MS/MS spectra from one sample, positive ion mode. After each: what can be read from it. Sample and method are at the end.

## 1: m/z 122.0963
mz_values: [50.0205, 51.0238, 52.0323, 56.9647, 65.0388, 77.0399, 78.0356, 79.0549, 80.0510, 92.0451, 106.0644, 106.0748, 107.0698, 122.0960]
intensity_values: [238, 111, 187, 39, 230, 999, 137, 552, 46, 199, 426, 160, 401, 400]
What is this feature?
Ion C8H12N+, likely [M+H]+ of C8H11N; structure open. Likely class: Pyridines and derivatives. Confidence 0.95. RT = 32.5 min.
Ranked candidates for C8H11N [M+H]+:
  0.31 2,4,6-Trimethylpyridine, Cc1cc(C)nc(C)c1
  0.09 2,3,5-Trimethylpyridine, Cc1cnc(C)c(C)c1
  0.09 2,3,6-trimethylpyridine, Cc1ccc(C)c(C)n1
  0.03 2,4,5-trimethylpyridine, Cc1cc(C)c(C)cn1
  0.48 none of these
Annotated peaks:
  65.0388 C5H5+ loss of C3H7N
  77.0399 C6H5+ loss of C2H7N
  79.0549 C6H7+ loss of C2H5N
  106.0644 C7H8N+ loss of CH4
  122.0960 C8H12N+ (precursor)

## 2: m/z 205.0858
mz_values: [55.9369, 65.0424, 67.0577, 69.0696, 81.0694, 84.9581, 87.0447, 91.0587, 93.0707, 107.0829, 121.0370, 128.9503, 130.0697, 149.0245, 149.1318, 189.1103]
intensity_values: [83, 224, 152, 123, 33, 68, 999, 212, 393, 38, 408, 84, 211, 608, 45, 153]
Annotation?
Ion formula C12H13O3+; adduct and structure open. Confidence 0.96. RT = 29.8 min.
Annotated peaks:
  69.0696 C5H9+
  87.0447 C4H7O2+
  93.0707 C7H9+
  149.0245 C8H5O3+ loss of C4H8

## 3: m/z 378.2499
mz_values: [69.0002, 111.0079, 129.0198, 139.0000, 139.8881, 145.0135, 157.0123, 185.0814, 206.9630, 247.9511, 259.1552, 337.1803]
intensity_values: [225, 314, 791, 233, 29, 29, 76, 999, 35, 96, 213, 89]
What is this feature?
C18H32O7, seen as [M+NH4]+. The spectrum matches Tributyl citrate, CCCCOC(=O)CC(O)(CC(=O)OCCCC)C(=O)OCCCC (MSI level 2). (Organic acids and derivatives > Carboxylic acids and derivatives). RT = 31.1 min.
Annotated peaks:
  111.0079 C5H3O3+
  185.0814 C9H13O4+
  259.1552 C13H23O5+

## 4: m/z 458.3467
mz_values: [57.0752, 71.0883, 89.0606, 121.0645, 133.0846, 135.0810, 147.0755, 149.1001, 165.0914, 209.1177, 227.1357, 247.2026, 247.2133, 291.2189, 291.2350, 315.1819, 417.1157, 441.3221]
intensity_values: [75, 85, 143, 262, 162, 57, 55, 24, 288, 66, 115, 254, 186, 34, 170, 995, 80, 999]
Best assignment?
Ion C25H48NO6+, likely [M+NH4]+ of C25H44O6; structure open. Likely class: Benzene and substituted derivatives. Confidence 0.97. RT = 31.9 min.
Ranked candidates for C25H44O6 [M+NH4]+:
  0.50 CCCCCCC(C)(C)c1ccc(OCCOCCOCCOCCOCCO)cc1
  0.06 CCCCCCCCCc1ccc(OCCOCCOCCOCCOCCO)cc1
  0.04 CCC(C)CCC(CC)c1ccc(OCCOCCOCCOCCOCCO)cc1
  0.04 CCCCCC(C)(CC)c1ccc(OCCOCCOCCOCCOCCO)cc1
  0.36 none of these
Annotated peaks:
  121.0645 C8H9O+
  135.0810 C9H11O+
  165.0914 C10H13O2+
  209.1177 C12H17O3+
  315.1819 C16H27O6+
  441.3221 C25H45O6+ loss of NH3

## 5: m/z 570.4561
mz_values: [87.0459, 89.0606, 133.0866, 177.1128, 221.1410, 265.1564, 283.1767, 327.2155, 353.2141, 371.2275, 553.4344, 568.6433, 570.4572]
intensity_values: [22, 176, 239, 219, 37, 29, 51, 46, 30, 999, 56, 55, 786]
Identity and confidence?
Ion C29H64NO9+, likely [M+NH4]+ of C29H60O9; structure open. Confidence 0.94. RT = 33.0 min.
Ranked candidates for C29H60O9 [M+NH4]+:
  0.23 CCCCCCCCCCCC(C)OCCOCCOCCOCCOCCOCCOCCOCCO
  0.06 CCCCCCCCCCCCCOCCOCCOCCOCCOCCOCCOCCOCCO
  0.03 CCCCCCC(CCCCCC)OCCOCCOCCOCCOCCOCCOCCOCCO (in silico)
  0.68 none of these
Annotated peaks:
  89.0606 C4H9O2+
  133.0866 C6H13O3+
  177.1128 C8H17O4+
  283.1767 C12H27O7+
  371.2275 C16H35O9+
  553.4344 C29H61O9+ loss of NH3
  570.4572 C29H64NO9+ (precursor)

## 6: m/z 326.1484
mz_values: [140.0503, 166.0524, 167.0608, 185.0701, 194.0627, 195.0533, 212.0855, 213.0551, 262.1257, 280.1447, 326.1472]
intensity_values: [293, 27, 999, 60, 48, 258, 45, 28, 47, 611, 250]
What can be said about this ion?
Ion C18H20N3O3+, likely [M+H]+ of C18H19N3O3; structure open. Confidence 0.99. RT = 27.4 min.
Annotated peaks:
  140.0503 C10H6N+
  167.0608 C11H7N2+
  185.0701 C11H9N2O+
  280.1447 C17H18N3O+ loss of CH2O2
  326.1472 C18H20N3O3+ (precursor)

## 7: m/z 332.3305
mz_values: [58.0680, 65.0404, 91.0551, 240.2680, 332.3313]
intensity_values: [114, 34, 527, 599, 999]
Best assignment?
Benzyl-dimethyl-tetradecylammonium, CCCCCCCCCCCCCC[N+](C)(C)Cc1ccccc1 or a close isomer (C23H42N, [M]+). Likely class: Benzene and substituted derivatives. Confidence 0.96. RT = 31.1 min.
Ranked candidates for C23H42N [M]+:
  0.96 Benzyl-dimethyl-tetradecylammonium, CCCCCCCCCCCCCC[N+](C)(C)Cc1ccccc1
  0.04 none of these
Annotated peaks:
  91.0551 C7H7+
  240.2680 C16H34N+ loss of C7H8
  332.3313 C23H42N+ (precursor)

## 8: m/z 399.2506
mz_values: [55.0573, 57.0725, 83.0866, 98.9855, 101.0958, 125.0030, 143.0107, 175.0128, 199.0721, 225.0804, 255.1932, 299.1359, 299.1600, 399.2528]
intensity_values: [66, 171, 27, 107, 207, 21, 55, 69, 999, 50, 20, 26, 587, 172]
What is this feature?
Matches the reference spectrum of Tri(butoxyethyl)phosphate. Formula C18H39O7P, ion [M+H]+, structure P(=O)(OCCOCCCC)(OCCOCCCC)OCCOCCCC. Belongs to Organic phosphoric acids and derivatives. RT = 30.6 min.
Annotated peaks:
  83.0866 C6H11+
  98.9855 H4O4P+
  101.0958 C6H13O+
  143.0107 C2H8O5P+
  199.0721 C6H16O5P+
  399.2528 C18H40O7P+ (precursor)

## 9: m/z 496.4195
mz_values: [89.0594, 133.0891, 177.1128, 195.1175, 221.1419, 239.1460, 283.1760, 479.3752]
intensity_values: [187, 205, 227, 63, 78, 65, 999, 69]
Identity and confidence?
Ion formula C26H58NO7+; adduct and structure open. Confidence 0.92. RT = 34.0 min.
Annotated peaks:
  283.1760 C12H27O7+

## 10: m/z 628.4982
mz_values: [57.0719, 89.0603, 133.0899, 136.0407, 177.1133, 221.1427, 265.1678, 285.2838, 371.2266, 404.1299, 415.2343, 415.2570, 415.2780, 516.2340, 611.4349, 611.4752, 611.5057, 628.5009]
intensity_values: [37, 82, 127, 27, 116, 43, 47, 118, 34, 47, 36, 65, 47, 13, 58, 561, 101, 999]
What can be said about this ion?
Ion formula C32H70NO10+; adduct and structure open. Likely class: Organooxygen compounds. Confidence 0.98. RT = 34.2 min.
Annotated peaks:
  89.0603 C4H9O2+
  177.1133 C8H17O4+
  371.2266 C16H35O9+
  415.2570 C18H39O10+
  611.4752 C32H67O10+ loss of NH3
  628.5009 C32H70NO10+ (precursor)

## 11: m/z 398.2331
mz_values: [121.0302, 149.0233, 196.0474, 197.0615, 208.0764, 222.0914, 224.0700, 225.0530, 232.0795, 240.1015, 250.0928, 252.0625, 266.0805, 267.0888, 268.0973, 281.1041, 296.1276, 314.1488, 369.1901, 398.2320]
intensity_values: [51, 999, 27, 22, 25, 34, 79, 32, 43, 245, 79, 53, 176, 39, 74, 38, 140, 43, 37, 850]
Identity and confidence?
Level 3: C24H31NO4 | [M+H]+ | Diethylamino hydroxybenzoyl hexyl benzoate or isomer | CCCCCCOC(=O)c1ccccc1C(=O)c1ccc(N(CC)CC)cc1O. (Benzenoids > Benzene and substituted derivatives). RT = 33.0 min.
Annotated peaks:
  149.0233 C8H5O3+
  208.0764 C14H10NO+
  224.0700 C14H10NO2+
  240.1015 C15H14NO2+
  268.0973 C16H14NO3+
  296.1276 C18H18NO3+
  398.2320 C24H32NO4+ (precursor)

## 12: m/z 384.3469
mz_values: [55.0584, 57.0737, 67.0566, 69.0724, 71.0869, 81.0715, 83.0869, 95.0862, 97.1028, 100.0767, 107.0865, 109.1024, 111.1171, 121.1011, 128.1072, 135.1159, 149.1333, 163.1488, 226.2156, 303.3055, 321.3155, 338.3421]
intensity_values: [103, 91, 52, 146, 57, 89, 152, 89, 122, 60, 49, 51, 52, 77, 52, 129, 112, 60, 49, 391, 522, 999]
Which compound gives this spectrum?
Ion C23H46NO3+, likely [M+H]+ of C23H45NO3; structure open. Confidence 0.96. RT = 34.5 min.
Ranked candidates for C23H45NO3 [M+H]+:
  0.14 23-amino-23-oxotricosanoic acid, NC(=O)CCCCCCCCCCCCCCCCCCCCCC(=O)O
  0.86 none of these
Annotated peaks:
  71.0869 C5H11+
  83.0869 C6H11+
  95.0862 C7H11+
  100.0767 C5H10NO+
  107.0865 C8H11+
  109.1024 C8H13+
  111.1171 C8H15+
  121.1011 C9H13+
  128.1072 C7H14NO+
  149.1333 C11H17+
  163.1488 C12H19+
  226.2156 C14H28NO+
  303.3055 C22H39+ loss of CH7NO3
  321.3155 C22H41O+ loss of CH5NO2
  338.3421 C22H44NO+ loss of CH2O2

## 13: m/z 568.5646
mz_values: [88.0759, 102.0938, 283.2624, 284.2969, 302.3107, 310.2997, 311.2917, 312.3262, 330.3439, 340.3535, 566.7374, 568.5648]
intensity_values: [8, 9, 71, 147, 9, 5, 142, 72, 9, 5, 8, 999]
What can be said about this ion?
Ion formula C36H74NO3+; adduct and structure open. Likely class: Fatty Acyls. Confidence 0.99. RT = 35.9 min.
Annotated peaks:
  283.2624 C18H35O2+
  284.2969 C18H38NO+
  312.3262 C20H42NO+
  568.5648 C36H74NO3+ (precursor)

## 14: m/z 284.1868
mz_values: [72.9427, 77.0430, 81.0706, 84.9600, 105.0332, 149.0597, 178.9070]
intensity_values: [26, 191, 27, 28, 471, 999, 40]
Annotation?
Ion formula C15H26NO4+; adduct and structure open. Confidence 0.98. RT = 28.1 min.
Annotated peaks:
  105.0332 C7H5O+
  149.0597 C9H9O2+

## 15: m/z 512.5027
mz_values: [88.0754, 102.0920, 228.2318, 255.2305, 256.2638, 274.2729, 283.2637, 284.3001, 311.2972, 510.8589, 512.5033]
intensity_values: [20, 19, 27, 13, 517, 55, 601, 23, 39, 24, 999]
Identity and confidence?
Ion formula C32H66NO3+; adduct and structure open. Confidence 0.99. RT = 34.4 min.
Annotated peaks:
  228.2318 C14H30NO+
  256.2638 C16H34NO+
  274.2729 C16H36NO2+
  283.2637 C18H35O2+
  311.2972 C20H39O2+
  512.5033 C32H66NO3+ (precursor)

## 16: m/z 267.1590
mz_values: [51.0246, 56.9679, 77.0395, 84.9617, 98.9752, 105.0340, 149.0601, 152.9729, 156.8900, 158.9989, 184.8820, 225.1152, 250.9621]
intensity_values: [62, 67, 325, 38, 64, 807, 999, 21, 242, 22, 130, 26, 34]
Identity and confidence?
Ion formula C15H23O4+; adduct and structure open. This ion alone may not settle the call. Confidence 0.94. RT = 28.2 min.
Annotated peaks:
  77.0395 C6H5+
  105.0340 C7H5O+
  149.0601 C9H9O2+

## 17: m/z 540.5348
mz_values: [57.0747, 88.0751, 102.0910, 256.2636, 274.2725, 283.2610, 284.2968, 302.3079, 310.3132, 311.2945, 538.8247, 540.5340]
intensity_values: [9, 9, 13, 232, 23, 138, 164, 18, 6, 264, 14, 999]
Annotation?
Ion formula C34H70NO3+; adduct and structure open. Confidence 0.99. RT = 35.0 min.
Annotated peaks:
  102.0910 C5H12NO+
  256.2636 C16H34NO+
  284.2968 C18H38NO+
  302.3079 C18H40NO2+
  311.2945 C20H39O2+
  540.5340 C34H70NO3+ (precursor)

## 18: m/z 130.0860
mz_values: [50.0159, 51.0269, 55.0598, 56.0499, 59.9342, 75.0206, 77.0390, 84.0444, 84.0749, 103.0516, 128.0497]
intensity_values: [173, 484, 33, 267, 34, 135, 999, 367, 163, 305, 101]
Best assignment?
Ion C6H12NO2+, likely [M+H]+ of C6H11NO2; structure open. Confidence 0.93. RT = 32.6 min.
Annotated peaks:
  50.0159 C4H2+•
  56.0499 C3H6N+ loss of C3H6O2
  77.0390 C6H5+ loss of 2 H2O + NH3
  84.0444 C4H6NO+ loss of C2H6O

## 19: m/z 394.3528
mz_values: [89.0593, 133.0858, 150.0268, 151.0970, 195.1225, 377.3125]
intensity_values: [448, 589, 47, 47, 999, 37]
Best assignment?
Ion C21H48NO5+, likely [M+NH4]+ of C21H44O5; structure open. Likely class: Organooxygen compounds. Confidence 0.97. RT = 33.3 min.
Ranked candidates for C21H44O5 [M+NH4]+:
  0.13 2-[2-[2-(2-tridecoxyethoxy)ethoxy]ethoxy]ethanol, CCCCCCCCCCCCCOCCOCCOCCOCCO
  0.06 2-[2-[2-(2-tridecan-7-yloxyethoxy)ethoxy]ethoxy]ethanol, CCCCCCC(CCCCCC)OCCOCCOCCOCCO
  0.04 CCCCCCCCCCCC(C)OCCOCCOCCOCCO (in silico)
  0.77 none of these
Annotated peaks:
  151.0970 C6H15O4+
  195.1225 C8H19O5+

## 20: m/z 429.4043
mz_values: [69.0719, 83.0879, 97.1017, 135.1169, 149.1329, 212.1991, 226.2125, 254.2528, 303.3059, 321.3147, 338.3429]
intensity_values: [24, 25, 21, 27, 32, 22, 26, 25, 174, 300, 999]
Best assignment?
Ion formula C25H53N2O3+; adduct and structure open. Confidence 0.97. RT = 34.5 min.
Annotated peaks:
  303.3059 C22H39+
  321.3147 C22H41O+
  338.3429 C22H44NO+ loss of C3H9NO2

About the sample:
Source given for the study: vinegar
Instrument: Agilent 5977B,  TripleTOF5600
Material: commercial vinegar
Title: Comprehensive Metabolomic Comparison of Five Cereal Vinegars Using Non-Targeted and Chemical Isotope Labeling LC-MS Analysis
Keywords: GC-MS, LC-MS
MassIVE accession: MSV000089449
